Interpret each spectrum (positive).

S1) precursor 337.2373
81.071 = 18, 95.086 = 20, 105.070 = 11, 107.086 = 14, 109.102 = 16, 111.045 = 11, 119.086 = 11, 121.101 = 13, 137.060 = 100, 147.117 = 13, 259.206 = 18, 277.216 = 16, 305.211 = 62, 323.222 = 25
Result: Composition C20H33O4+; not identified further. Confidence 1.00. It comes off at 628 s.
Fragment ions: m/z 323.222 C19H31O4+ loss of CH2; m/z 305.211 C19H29O3+ loss of CH4O; m/z 259.206 C18H27O+ loss of C2H6O3; m/z 147.117 C11H15+; m/z 137.060 C8H9O2+; m/z 121.101 C9H13+; m/z 119.086 C9H11+; m/z 111.045 C6H7O2+; m/z 109.102 C8H13+; m/z 107.086 C8H11+; m/z 105.070 C8H9+; m/z 95.086 C7H11+; m/z 81.071 C6H9+

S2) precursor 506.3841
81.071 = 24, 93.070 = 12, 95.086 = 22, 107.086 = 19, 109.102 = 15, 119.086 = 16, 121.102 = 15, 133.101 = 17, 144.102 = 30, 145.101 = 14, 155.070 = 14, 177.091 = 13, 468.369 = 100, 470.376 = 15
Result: Composition C30H52NO5+; not identified further. Confidence 0.93. It comes off at 638 s.
Fragment ions: m/z 468.369 C27H50NO5+ loss of C3H2; m/z 177.091 C11H13O2+; m/z 155.070 C8H11O3+; m/z 145.101 C11H13+; m/z 121.102 C9H13+; m/z 119.086 C9H11+; m/z 109.102 C8H13+; m/z 107.086 C8H11+; m/z 95.086 C7H11+; m/z 93.070 C7H9+; m/z 81.071 C6H9+

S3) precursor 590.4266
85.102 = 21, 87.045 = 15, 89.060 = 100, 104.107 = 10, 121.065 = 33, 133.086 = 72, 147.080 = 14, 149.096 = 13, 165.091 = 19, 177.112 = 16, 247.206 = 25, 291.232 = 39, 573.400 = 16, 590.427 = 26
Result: Composition C31H60NO9+; not identified further. Likely class: Phenol ethers. Confidence 1.00. It comes off at 640 s.
Fragment ions: m/z 590.427 C31H60NO9+ (precursor); m/z 573.400 C31H57O9+ loss of NH3; m/z 291.232 C19H31O2+; m/z 247.206 C17H27O+; m/z 165.091 C10H13O2+; m/z 149.096 C10H13O+; m/z 147.080 C10H11O+; m/z 121.065 C8H9O+; m/z 87.045 C4H7O2+; m/z 85.102 C6H13+

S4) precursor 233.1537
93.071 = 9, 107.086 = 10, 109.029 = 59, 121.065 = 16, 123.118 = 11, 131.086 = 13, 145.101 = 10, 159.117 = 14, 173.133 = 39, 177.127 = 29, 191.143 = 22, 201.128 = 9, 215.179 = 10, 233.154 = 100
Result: Composition C15H21O2+; not identified further. Confidence 1.00. It comes off at 630 s.
Fragment ions: m/z 233.154 C15H21O2+ (precursor); m/z 201.128 C14H17O+ loss of CH4O; m/z 191.143 C13H19O+ loss of C2H2O; m/z 177.127 C12H17O+ loss of C3H4O; m/z 173.133 C13H17+ loss of C2H4O2; m/z 159.117 C12H15+ loss of C3H6O2; m/z 145.101 C11H13+ loss of C4H8O2; m/z 131.086 C10H11+; m/z 123.118 C9H15+; m/z 121.065 C8H9O+; m/z 109.029 C6H5O2+; m/z 107.086 C8H11+; m/z 93.071 C7H9+

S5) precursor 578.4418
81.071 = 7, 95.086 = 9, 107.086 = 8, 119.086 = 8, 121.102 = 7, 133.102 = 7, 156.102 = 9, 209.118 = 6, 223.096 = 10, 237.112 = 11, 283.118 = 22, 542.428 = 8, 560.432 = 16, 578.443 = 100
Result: Composition C34H60NO6+; not identified further. Confidence 0.99. It comes off at 644 s.
Fragment ions: m/z 578.443 C34H60NO6+ (precursor); m/z 560.432 C34H58NO5+ loss of H2O; m/z 283.118 C14H19O6+; m/z 237.112 C13H17O4+; m/z 209.118 C12H17O3+; m/z 156.102 C8H14NO2+; m/z 121.102 C9H13+; m/z 119.086 C9H11+; m/z 107.086 C8H11+; m/z 95.086 C7H11+; m/z 81.071 C6H9+

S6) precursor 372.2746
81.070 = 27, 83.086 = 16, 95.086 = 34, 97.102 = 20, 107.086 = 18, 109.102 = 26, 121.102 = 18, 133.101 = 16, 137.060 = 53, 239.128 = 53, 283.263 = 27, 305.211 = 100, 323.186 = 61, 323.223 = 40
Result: C20H38NO5+; most likely C20H34O5 as [M+NH4]+. No structure assigned. Confidence 0.94. It comes off at 628 s.
Fragment ions: m/z 323.223 C19H31O4+ loss of CH7NO; m/z 305.211 C19H29O3+ loss of CH9NO2; m/z 137.060 C8H9O2+; m/z 121.102 C9H13+; m/z 109.102 C8H13+; m/z 107.086 C8H11+; m/z 97.102 C7H13+; m/z 95.086 C7H11+; m/z 83.086 C6H11+; m/z 81.070 C6H9+

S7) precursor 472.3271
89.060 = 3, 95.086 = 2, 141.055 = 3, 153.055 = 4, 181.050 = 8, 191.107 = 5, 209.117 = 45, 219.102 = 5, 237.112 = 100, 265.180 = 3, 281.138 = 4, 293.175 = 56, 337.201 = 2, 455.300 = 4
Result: C25H46NO7+; most likely C25H42O7 as [M+NH4]+. No structure assigned. Confidence 0.95. It comes off at 641 s.
Fragment ions: m/z 237.112 C13H17O4+; m/z 219.102 C13H15O3+; m/z 209.117 C12H17O3+; m/z 191.107 C12H15O2+; m/z 181.050 C9H9O4+

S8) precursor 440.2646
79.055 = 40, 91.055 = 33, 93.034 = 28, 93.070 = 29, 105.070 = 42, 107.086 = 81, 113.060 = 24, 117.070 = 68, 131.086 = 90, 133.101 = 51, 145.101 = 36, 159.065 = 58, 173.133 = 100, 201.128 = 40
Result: C23H38NO7+; most likely C23H34O7 as [M+NH4]+. No structure assigned. Confidence 0.99. It comes off at 638 s.
Fragment ions: m/z 201.128 C14H17O+; m/z 173.133 C13H17+; m/z 159.065 C7H11O4+; m/z 145.101 C11H13+; m/z 131.086 C10H11+; m/z 117.070 C9H9+; m/z 113.060 C6H9O2+; m/z 107.086 C8H11+; m/z 105.070 C8H9+; m/z 93.070 C7H9+; m/z 93.034 C6H5O+; m/z 91.055 C7H7+; m/z 79.055 C6H7+

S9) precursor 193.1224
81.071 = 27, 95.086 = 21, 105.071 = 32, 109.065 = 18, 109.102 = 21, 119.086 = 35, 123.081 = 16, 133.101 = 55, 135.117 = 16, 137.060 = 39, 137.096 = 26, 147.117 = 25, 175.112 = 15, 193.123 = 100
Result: Composition C12H17O2+; not identified further. Confidence 1.00. It comes off at 633 s.
Fragment ions: m/z 193.123 C12H17O2+ (precursor); m/z 175.112 C12H15O+ loss of H2O; m/z 147.117 C11H15+ loss of CH2O2; m/z 137.096 C9H13O+ loss of C3H4O; m/z 137.060 C8H9O2+ loss of C4H8; m/z 135.117 C10H15+ loss of C2H2O2; m/z 123.081 C8H11O+ loss of C4H6O; m/z 119.086 C9H11+ loss of C3H6O2; m/z 109.102 C8H13+ loss of C4H4O2; m/z 109.065 C7H9O+ loss of C5H8O; m/z 105.071 C8H9+ loss of C4H8O2; m/z 95.086 C7H11+ loss of C5H6O2; m/z 81.071 C6H9+

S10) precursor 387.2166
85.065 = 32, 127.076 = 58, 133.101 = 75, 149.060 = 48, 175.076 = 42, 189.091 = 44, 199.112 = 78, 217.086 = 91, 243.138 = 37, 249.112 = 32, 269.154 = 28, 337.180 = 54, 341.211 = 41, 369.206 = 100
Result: Composition C23H31O5+; not identified further. Confidence 1.00. It comes off at 636 s.
Fragment ions: m/z 369.206 C23H29O4+ loss of H2O; m/z 341.211 C22H29O3+ loss of CH2O2; m/z 337.180 C22H25O3+ loss of CH6O2; m/z 269.154 C18H21O2+; m/z 249.112 C14H17O4+; m/z 243.138 C16H19O2+; m/z 217.086 C13H13O3+; m/z 199.112 C14H15O+; m/z 189.091 C12H13O2+; m/z 175.076 C11H11O2+; m/z 149.060 C9H9O2+; m/z 127.076 C7H11O2+; m/z 85.065 C5H9O+

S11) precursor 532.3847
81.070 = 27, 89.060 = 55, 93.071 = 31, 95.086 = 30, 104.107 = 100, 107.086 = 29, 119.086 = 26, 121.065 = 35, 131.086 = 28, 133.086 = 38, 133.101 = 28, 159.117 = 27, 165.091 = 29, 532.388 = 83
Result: Ion formula probably C28H54NO8+. Confidence 0.59. It comes off at 625 s.
Fragment ions: m/z 532.388 C28H54NO8+ (precursor); m/z 165.091 C10H13O2+; m/z 159.117 C12H15+; m/z 131.086 C10H11+; m/z 121.065 C8H9O+; m/z 119.086 C9H11+; m/z 107.086 C8H11+; m/z 104.107 C5H14NO+; m/z 95.086 C7H11+; m/z 93.071 C7H9+; m/z 81.070 C6H9+

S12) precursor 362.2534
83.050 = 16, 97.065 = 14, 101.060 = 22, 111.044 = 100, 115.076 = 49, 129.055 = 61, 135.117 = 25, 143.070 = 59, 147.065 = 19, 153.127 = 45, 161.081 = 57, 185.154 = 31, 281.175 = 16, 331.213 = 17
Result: C18H36NO6+; most likely C18H32O6 as [M+NH4]+. No structure assigned. Likely class: Fatty Acyls. Confidence 0.99. It comes off at 625 s.
Fragment ions: m/z 331.213 C17H31O6+ loss of CH5N; m/z 281.175 C16H25O4+ loss of C2H11NO2; m/z 185.154 C11H21O2+; m/z 161.081 C7H13O4+; m/z 153.127 C10H17O+; m/z 147.065 C6H11O4+; m/z 143.070 C7H11O3+; m/z 135.117 C10H15+; m/z 129.055 C6H9O3+; m/z 115.076 C6H11O2+; m/z 111.044 C6H7O2+; m/z 101.060 C5H9O2+; m/z 97.065 C6H9O+; m/z 83.050 C5H7O+

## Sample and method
Source given for the study: environmental samples
Acquired on: Q Exactive
Extract: solid-phase extraction, PPL cartridge
Material: seawater dissolved organic matter
Setting: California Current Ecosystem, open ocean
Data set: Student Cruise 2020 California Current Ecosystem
